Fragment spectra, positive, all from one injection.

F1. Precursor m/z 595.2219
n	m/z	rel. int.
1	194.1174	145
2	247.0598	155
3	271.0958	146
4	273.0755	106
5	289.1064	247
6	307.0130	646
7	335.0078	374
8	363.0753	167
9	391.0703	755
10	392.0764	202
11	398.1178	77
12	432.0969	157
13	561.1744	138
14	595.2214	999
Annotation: Formula only (level 4): C33H33F3N2O3S, [M+H]+. Elutes at 341 s.
Annotated peaks: m/z 595.2214 C33H34F3N2O3S+ precursor | m/z 363.0753 C21H13F2N2S+ | m/z 289.1064 C14H19F2O2S+ | m/z 271.0958 C14H17F2OS+

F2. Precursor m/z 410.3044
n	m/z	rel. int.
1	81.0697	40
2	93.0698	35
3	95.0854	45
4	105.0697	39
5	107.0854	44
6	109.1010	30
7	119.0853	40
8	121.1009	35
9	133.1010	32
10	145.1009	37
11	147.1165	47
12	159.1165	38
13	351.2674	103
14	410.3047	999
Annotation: Ion formula C27H40NO2+; adduct and structure open. Elutes at 342 s.
Annotated peaks: m/z 410.3047 C27H40NO2+ precursor | m/z 351.2674 C25H35O+ (loss of C2H5NO) | m/z 159.1165 C12H15+ | m/z 147.1165 C11H15+ | m/z 145.1009 C11H13+ | m/z 133.1010 C10H13+ | m/z 119.0853 C9H11+ | m/z 109.1010 C8H13+ | m/z 107.0854 C8H11+ | m/z 105.0697 C8H9+ | m/z 95.0854 C7H11+ | m/z 93.0698 C7H9+ | m/z 81.0697 C6H9+

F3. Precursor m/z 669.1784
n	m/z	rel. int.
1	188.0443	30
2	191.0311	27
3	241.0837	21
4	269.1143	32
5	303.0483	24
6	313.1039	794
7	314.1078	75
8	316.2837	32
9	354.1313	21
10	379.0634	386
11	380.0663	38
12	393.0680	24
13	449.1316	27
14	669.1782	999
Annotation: Unassigned. Elutes at 343 s.

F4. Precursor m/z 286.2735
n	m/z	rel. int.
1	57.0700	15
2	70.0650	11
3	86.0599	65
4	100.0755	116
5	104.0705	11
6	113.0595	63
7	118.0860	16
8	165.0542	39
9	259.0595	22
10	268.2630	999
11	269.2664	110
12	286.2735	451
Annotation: Likely formula C17H35NO2 ([M+H]+, ion C17H36NO2+). Elutes at 344 s.
Annotated peaks: m/z 286.2735 C17H36NO2+ precursor | m/z 268.2630 C17H34NO+ (loss of H2O) | m/z 113.0595 C6H9O2+ | m/z 100.0755 C5H10NO+ | m/z 86.0599 C4H8NO+

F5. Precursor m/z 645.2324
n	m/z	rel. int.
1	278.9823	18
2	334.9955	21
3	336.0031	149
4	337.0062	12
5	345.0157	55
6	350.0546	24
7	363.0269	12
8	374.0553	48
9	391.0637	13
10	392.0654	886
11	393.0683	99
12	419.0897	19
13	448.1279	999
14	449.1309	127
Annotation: Unknown. Elutes at 346 s.

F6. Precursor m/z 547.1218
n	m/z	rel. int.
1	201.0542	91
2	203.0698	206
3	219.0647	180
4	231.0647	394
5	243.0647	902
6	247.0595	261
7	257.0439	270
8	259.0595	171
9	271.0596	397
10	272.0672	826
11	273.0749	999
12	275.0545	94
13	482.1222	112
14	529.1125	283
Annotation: Likely formula C29H22O11 ([M+H]+, ion C29H23O11+). Elutes at 347 s.
Annotated peaks: m/z 529.1125 C29H21O10+ (loss of H2O) | m/z 275.0545 C14H11O6+ | m/z 273.0749 C15H13O5+ | m/z 272.0672 C15H12O5+• | m/z 271.0596 C15H11O5+ | m/z 259.0595 C14H11O5+ | m/z 257.0439 C14H9O5+ | m/z 247.0595 C13H11O5+ | m/z 243.0647 C14H11O4+ | m/z 231.0647 C13H11O4+ | m/z 219.0647 C12H11O4+ | m/z 203.0698 C12H11O3+ | m/z 201.0542 C12H9O3+

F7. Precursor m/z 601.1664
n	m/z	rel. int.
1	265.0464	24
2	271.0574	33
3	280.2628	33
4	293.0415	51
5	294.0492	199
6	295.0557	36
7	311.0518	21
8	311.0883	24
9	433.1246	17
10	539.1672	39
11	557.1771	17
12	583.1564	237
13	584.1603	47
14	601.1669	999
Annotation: Likely formula C31H30O11 ([M+Na]+, ion C31H30NaO11+). Elutes at 349 s.
Annotated peaks: m/z 601.1669 C31H30NaO11+ precursor | m/z 583.1564 C31H28NaO10+ (loss of H2O) | m/z 557.1771 C30H30NaO9+ (loss of CO2) | m/z 539.1672 C30H28NaO8+ (loss of CH2O3) | m/z 433.1246 C23H22NaO7+ | m/z 311.0883 C16H16NaO5+ | m/z 311.0518 C15H12NaO6+ | m/z 294.0492 C15H11NaO5+• | m/z 293.0415 C15H10NaO5+ | m/z 271.0574 C13H12NaO5+ | m/z 265.0464 C14H10NaO4+

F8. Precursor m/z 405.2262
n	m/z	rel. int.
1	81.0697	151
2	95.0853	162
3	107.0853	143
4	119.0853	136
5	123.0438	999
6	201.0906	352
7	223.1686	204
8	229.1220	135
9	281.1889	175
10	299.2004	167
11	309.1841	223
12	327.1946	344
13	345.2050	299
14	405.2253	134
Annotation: Ion formula C23H33O6+; adduct and structure open. Elutes at 349 s.
Annotated peaks: m/z 405.2253 C23H33O6+ precursor | m/z 345.2050 C21H29O4+ (loss of C2H4O2) | m/z 327.1946 C21H27O3+ (loss of C2H6O3) | m/z 309.1841 C21H25O2+ (loss of C2H8O4) | m/z 299.2004 C20H27O2+ | m/z 281.1889 C20H25O+ | m/z 229.1220 C15H17O2+ | m/z 223.1686 C14H23O2+ | m/z 201.0906 C13H13O2+ | m/z 123.0438 C7H7O2+ | m/z 119.0853 C9H11+ | m/z 107.0853 C8H11+ | m/z 95.0853 C7H11+ | m/z 81.0697 C6H9+

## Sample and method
Species: Alternaria
Acquired on: Q Exactive
Extract: ethyl acetate
Time: 3 weeks
Material: fungal culture extract
Method: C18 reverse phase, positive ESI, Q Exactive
Project: Chemical and Genetic Fungal Diversity
